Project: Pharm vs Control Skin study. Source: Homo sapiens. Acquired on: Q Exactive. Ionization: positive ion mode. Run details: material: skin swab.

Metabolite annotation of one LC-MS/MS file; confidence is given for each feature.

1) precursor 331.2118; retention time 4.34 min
55.0548:9[C4H7+] 67.0547:6[C5H7+] 69.0340:5[C4H5O+] 79.0545:3[C6H7+] 81.0701:5[C6H9+] 83.0858:14[C6H11+] 93.0700:3[C7H9+] 97.1013:58[C7H13+] 107.0858:15[C8H11+] 125.0963:90[C8H13O+] 135.0804:9[C9H11O+] 143.1070:17[C8H15O2+] 153.0909:8[C9H13O2+] 171.1018:35[C9H15O3+] 189.1124:100[C9H17O4+] 313.2017:4[C17H29O5+ loss of H2O]
Best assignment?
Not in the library, but it fragments like MG 9:1;O2 offset by +68.0626 = +C5H8. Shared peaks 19, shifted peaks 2. Likely C17H30O6, observed as [M+H]+. The formula is firmer than the structure.

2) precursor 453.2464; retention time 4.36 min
55.0548:10[C4H7+] 67.0548:10[C5H7+] 69.0704:6[C5H9+] 79.0545:11[C6H7+] 81.0702:10[C6H9+] 83.0859:18[C6H11+] 93.0701:13[C7H9+] 95.0856:20[C7H11+] 97.0651:6[C6H9O+] 97.1013:37[C7H13+] 99.0443:5[C5H7O2+] 107.0491:7[C7H7O+] 107.0856:23[C8H11+] 109.1014:6[C8H13+] 117.0704:5[C9H9+] 119.0858:12[C9H11+] 121.1010:10[C9H13+] 125.0594:4[C7H9O2+] 125.0964:36[C8H13O+] 135.1170:46[C10H15+] 145.1015:16[C11H13+] 163.1120:46[C11H15O+] 181.1218:8[C11H17O2+] 189.1131:11[C9H17O4+] 209.1169:7[C12H17O3+] 227.1054:5 227.1282:100[C12H19O4+] 453.2460:39[C22H38NaO8+ precursor]
Identity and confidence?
The ion is C22H38NaO8+. Another ion of the same compound would help confirm this.

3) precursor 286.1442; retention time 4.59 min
78.0388:3 78.0426:5 84.0811:4[C5H10N+ tetrahydropyridinium (piperidine type)] 99.0442:3 112.0757:6[C6H10NO+ from *C(=O)N1CCCCC1] 135.0441:14[C8H7O2+] 143.0491:6[C10H7O+] 171.0443:7[C11H7O2+] 173.0596:5[C11H9O2+ from *C=CC=Cc1ccc2c(c1)OCO2] 201.0548:100[C12H9O3+ from *C(=O)C=CC=Cc1ccc2c(c1)OCO2] 251.1649:4 286.1441:78[C17H20NO3+ precursor]
What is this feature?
[M+H]+, C17H19NO3, O=C(C=CC=Cc1ccc2c(c1)OCO2)N1CCCCC1, Piperine [level 2]. Belongs to Alkaloids and derivatives.

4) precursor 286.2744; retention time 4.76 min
57.0706:5[C4H9+] 58.0658:16[C3H8N+] 68.0585:4 78.0393:11 104.0709:15[C4H10NO2+] 111.1179:4[C8H15+] 124.1556:5 246.9817:4 286.2744:100[C17H36NO2+ precursor]
Which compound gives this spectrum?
The ion is C17H36NO2+. Likely class: Carboxylic acids and derivatives.
Ranked candidates for C17H35NO2 [M+H]+: tridecyl 2-(dimethylamino)acetate, CCCCCCCCCCCCCOC(=O)CN(C)C, p=0.11; 3-aminopropyl tetradecanoate, CCCCCCCCCCCCCC(=O)OCCCN, p=0.04; not listed, p=0.85

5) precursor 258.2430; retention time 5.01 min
54.9662:5 58.0656:56[C3H8N+] 71.0858:7[C5H11+] 76.0397:9[C2H6NO2+] 76.0760:100[C3H10NO+] 95.0857:14[C7H11+] 109.1020:9[C8H13+] 226.8148:7 240.2315:13[C15H30NO+ loss of H2O] 258.2440:19[C15H32NO2+ precursor]
Identity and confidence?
C15H32NO2+; most likely C15H31NO2 as [M+H]+. No structure assigned. Likely class: Fatty Acyls.
Ranked candidates for C15H31NO2 [M+H]+: Lauric isopropanolamide, CCCCCCCCCCCC(=O)NCC(C)O, p=0.30; N-(3-hydroxypropyl)dodecanamide, CCCCCCCCCCCC(=O)NCCCO, p=0.03; not listed, p=0.67

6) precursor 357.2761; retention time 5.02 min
57.0706:9[C4H9+] 69.0705:5[C5H9+] 71.0860:5[C5H11+] 78.0449:8 83.0610:15[C4H7N2+] 84.0448:23[C4H6NO+] 85.1016:5[C6H13+] 95.0860:9[C7H11+] 97.0658:4 101.0713:11[C4H9N2O+] 122.9492:4 123.0809:4 129.0658:37[C5H9N2O2+] 130.0500:100[C5H8NO3+] 147.0766:28[C5H11N2O3+] 228.2333:8[C14H30NO+] 306.6929:6 312.1611:6 312.1922:10
Annotation?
[M+H]+ of Gln-C14:0 (C19H36N2O4); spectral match. CCCCCCCCCCCCCC(=O)NC(CCC(N)=O)C(=O)O Chain isomers are possible.

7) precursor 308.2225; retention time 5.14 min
55.9451:3 67.0546:5[C5H7+] 68.9743:4 71.0858:15[C5H11+] 80.0498:9[C5H6N+] 97.1012:8[C7H13+] 99.0805:14[C6H11O+] 107.0856:10[C8H11+] 108.0446:4 125.0964:13[C8H13O+] 135.0802:6[C9H11O+] 138.1278:6[C9H16N+] 153.9352:4 164.1072:45[C10H14NO+] 189.1125:7 192.1386:100[C12H18NO+] 262.2155:8 290.2117:73[C18H28NO2+ loss of H2O] 308.2224:20[C18H30NO3+ precursor]
What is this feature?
C18H30NO3+; most likely C18H29NO3 as [M+H]+. No structure assigned.
Ranked candidates for C18H29NO3 [M+H]+: CCCCCc1ccc(C(=O)CCCCCCCC(=O)O)[nH]1 (in silico), p=0.18; not listed, p=0.82

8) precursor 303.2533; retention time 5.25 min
55.0548:18[C4H7+] 57.0704:14[C4H9+] 67.0546:30[C5H7+] 69.0703:46[C5H9+] 71.0497:26[C4H7O+] 81.0700:76[C6H9+] 83.0858:34[C6H11+] 91.0545:10[C7H7+] 95.0856:100[C7H11+] 97.1013:35[C7H13+] 99.0447:9[C5H7O2+] 107.0857:12[C8H11+] 109.1012:64[C8H13+] 111.1170:16[C8H15+] 119.0857:30[C9H11+] 121.1013:17[C9H13+] 123.1170:35[C9H15+] 133.1017:32[C10H13+] 135.1170:13[C10H15+] 137.0963:13[C9H13O+] 137.1326:27[C10H17+] 147.1172:27[C11H15+] 161.1319:11[C12H17+] 193.1950:14[C14H25+] 203.1796:68[C15H23+] 211.2058:95[C14H27O+ loss of C3H8O3] 221.1902:48[C15H25O+ loss of C2H10O3] 239.2002:28[C15H27O2+ loss of C2H8O2]
What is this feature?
C17H35O4+; most likely C17H34O4 as [M+H]+. No structure assigned. Likely class: Fatty Acyls.

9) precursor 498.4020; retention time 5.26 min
57.0704:8[C4H9+] 59.0497:100[C3H7O+] 78.0433:6 78.0477:6 85.9773:4 115.1118:12[C7H15O+] 117.0911:10[C6H13O2+] 123.1163:3 173.1534:23[C10H21O2+] 197.0284:4 248.2101:4 259.9716:4 279.2093:3 312.1670:9 312.2031:5[C13H30NO7+]
Best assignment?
C25H56NO8+; most likely C25H52O8 as [M+NH4]+. No structure assigned. Likely class: Organooxygen compounds.
Ranked candidates for C25H52O8 [M+NH4]+: CCCCOCC(C)OCC(C)OCC(C)OCC(C)OCC(C)OCC(C)OCC(C)O, p=0.25; CCCCOC(C)COC(C)COC(C)COC(C)COC(C)COC(C)COC(C)CO, p=0.07; not listed, p=0.68

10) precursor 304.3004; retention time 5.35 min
58.0656:17[C3H8N+] 59.0802:1 67.0593:1 91.0543:44[C7H7+] 91.8939:2 212.2377:22[C14H30N+ loss of C7H8] 304.3001:100[C21H38N+ precursor]
Best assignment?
The ion is C21H38N+. Likely class: Benzene and substituted derivatives.

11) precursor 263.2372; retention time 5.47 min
57.0705:18[C4H9+] 67.0548:40[C5H7+] 69.0704:21[C5H9+] 71.0859:13[C5H11+] 79.0545:10[C6H7+] 81.0701:85[C6H9+] 83.0857:14[C6H11+] 93.0701:25[C7H9+] 95.0856:69[C7H11+] 97.1012:9[C7H13+] 105.0700:23[C8H9+] 107.0853:26[C8H11+] 109.1014:43[C8H13+] 111.0802:9[C7H11O+] 119.0857:21[C9H11+] 121.1011:31[C9H13+] 123.1171:33[C9H15+] 133.1012:28[C10H13+] 135.1169:25[C10H15+] 137.1324:18[C10H17+] 147.1171:27[C11H15+] 149.1327:21[C11H17+] 161.1325:22[C12H17+] 165.1640:19[C12H21+ loss of C6H10O] 175.1478:15[C13H19+ loss of C5H12O] 177.1644:14[C13H21+ loss of C5H10O] 245.2267:71[C18H29+ loss of H2O] 263.2371:100[C18H31O+ precursor]
Identity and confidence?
The ion is C18H31O+.

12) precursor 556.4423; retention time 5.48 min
57.0706:12[C4H9+] 59.0497:100[C3H7O+] 89.0601:10[C4H9O2+] 101.0966:4 105.1399:4 115.1122:16[C7H15O+] 117.0910:9[C6H13O2+] 173.1548:15[C10H21O2+]
Best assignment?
C28H62NO9+; most likely C28H58O9 as [M+NH4]+. No structure assigned. Likely class: Organooxygen compounds.
Ranked candidates for C28H58O9 [M+NH4]+: CCCCOCC(C)OCC(C)OCC(C)OCC(C)OCC(C)OCC(C)OCC(C)OCC(C)O, p=0.49; CCCCOC(C)COC(C)COC(C)COC(C)COC(C)COC(C)COC(C)COC(C)CO, p=0.08; not listed, p=0.43

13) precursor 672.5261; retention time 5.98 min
57.0704:9[C4H9+] 59.0497:100[C3H7O+] 115.1118:16[C7H15O+] 117.0910:11[C6H13O2+] 173.1539:26[C10H21O2+]
Which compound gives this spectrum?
C34H74NO11+; most likely C34H70O11 as [M+NH4]+. No structure assigned. Likely class: Organooxygen compounds.
Ranked candidates for C34H70O11 [M+NH4]+: CCCCOC(C)COC(C)COC(C)COC(C)COC(C)COC(C)COC(C)COC(C)COC(C)COC(C)CO, p=0.20; CCCCOCC(C)OCC(C)OCC(C)OCC(C)OCC(C)OCC(C)OCC(C)OCC(C)OCC(C)OCC(C)O (in silico), p=0.18; not listed, p=0.62

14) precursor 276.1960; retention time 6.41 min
83.0857:15[C6H11+] 120.0445:100[C7H6NO+] 138.0551:51[C7H8NO2+]
Identity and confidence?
The ion is C17H26NO2+. Likely class: Prenol lipids.

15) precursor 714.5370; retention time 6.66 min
89.0597:21[C4H9O2+] 91.8889:5 133.0860:11[C6H13O3+] 240.9827:5 283.2634:100[C18H35O2+] 293.7990:5 387.9500:5 478.9254:5 617.6927:5 661.0184:6
Which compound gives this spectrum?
C36H76NO12+; most likely C36H72O12 as [M+NH4]+. No structure assigned. Likely class: Fatty Acyls.
Ranked candidates for C36H72O12 [M+NH4]+: CCCCCCCCCCCCCCCC(=O)OCCOCCOCCOCCOCCOCCOCCOCCOCCOCCO, p=0.51; not listed, p=0.49

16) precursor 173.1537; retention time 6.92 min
57.0342:7[C3H5O+] 57.0704:34[C4H9+] 59.0497:100[C3H7O+] 69.9096:6 78.0422:20 78.0476:6 86.0966:8 90.9036:10 92.0452:7 100.1120:16 131.9299:8 149.9410:23
Annotation?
C10H21O2+; most likely C10H20O2 as [M+H]+. No structure assigned.
Ranked candidates for C10H20O2 [M+H]+: Heptanal propyleneglycol acetal, CCCCCCC1OCC(C)O1, p=0.44; not listed, p=0.56

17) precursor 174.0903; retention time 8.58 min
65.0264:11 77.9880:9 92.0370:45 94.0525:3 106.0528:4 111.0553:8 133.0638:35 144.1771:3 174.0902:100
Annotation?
Unknown.

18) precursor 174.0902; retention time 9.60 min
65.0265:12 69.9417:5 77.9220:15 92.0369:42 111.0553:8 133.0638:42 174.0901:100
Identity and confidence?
Unassigned.

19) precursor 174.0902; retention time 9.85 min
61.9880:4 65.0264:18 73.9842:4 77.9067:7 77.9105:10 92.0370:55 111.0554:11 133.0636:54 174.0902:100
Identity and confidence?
Unassigned.

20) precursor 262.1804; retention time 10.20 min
57.0704:13[C4H9+] 58.0657:48[C3H8N+] 77.8973:7 149.0600:4[C9H9O2+] 161.0955:3[C11H13O+] 187.2070:3 189.0911:11[C12H13O2+ loss of C4H11N] 262.1805:100[C16H24NO2+ precursor]
What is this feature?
The ion is C16H24NO2+.
